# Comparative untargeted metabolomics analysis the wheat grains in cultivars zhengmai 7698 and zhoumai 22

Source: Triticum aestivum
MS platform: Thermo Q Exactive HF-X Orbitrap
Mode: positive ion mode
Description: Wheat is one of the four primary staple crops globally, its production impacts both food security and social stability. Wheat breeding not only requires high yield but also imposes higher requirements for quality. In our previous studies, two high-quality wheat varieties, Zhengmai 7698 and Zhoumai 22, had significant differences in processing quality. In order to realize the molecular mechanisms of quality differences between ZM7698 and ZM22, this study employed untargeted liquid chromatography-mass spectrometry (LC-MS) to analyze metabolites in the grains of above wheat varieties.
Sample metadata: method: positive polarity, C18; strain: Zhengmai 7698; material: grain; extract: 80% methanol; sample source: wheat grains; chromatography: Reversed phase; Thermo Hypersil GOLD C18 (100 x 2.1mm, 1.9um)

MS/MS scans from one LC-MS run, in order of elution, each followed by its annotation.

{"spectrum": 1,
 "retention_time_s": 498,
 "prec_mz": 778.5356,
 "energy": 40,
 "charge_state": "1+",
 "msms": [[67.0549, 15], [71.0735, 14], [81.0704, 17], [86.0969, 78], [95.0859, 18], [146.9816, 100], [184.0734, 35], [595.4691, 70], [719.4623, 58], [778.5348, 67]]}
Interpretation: Composition C42H78NNaO8P+; not identified further. (p = 0.97).
Peak formulas, by exact mass: 778.5348 = C42H78NNaO8P+ (precursor); 719.4623 = C39H69NaO8P+ (C3H9N lost); 146.9816 = C2H5NaO4P+; 95.0859 = C7H11+; 86.0969 = C5H12N+; 81.0704 = C6H9+; 67.0549 = C5H7+

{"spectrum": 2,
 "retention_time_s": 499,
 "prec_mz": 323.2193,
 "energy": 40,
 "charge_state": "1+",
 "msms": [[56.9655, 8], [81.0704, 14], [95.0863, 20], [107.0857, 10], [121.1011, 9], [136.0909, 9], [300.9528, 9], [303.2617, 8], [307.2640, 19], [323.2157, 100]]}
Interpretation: Composition C17H32NaO4+; not identified further. Another ion of the same compound would help confirm this. (p = 0.97).
Peak formulas, by exact mass: 121.1011 = C9H13+; 107.0857 = C8H11+; 95.0863 = C7H11+; 81.0704 = C6H9+

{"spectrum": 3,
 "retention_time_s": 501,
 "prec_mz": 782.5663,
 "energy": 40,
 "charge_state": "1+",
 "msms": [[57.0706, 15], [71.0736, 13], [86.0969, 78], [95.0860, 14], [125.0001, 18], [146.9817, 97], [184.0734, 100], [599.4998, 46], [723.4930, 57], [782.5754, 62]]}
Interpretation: [M+Na]+ of C42H82NO8P. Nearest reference: PC 34:1; the fit is partial. Sum composition; the individual chains are not resolved.
Peak formulas, by exact mass: 782.5754 = C42H82NNaO8P+ (precursor); 723.4930 = C39H73NaO8P+ (C3H9N lost); 599.4998 = C37H68NaO4+; 146.9817 = C2H5NaO4P+; 86.0969 = C5H12N+
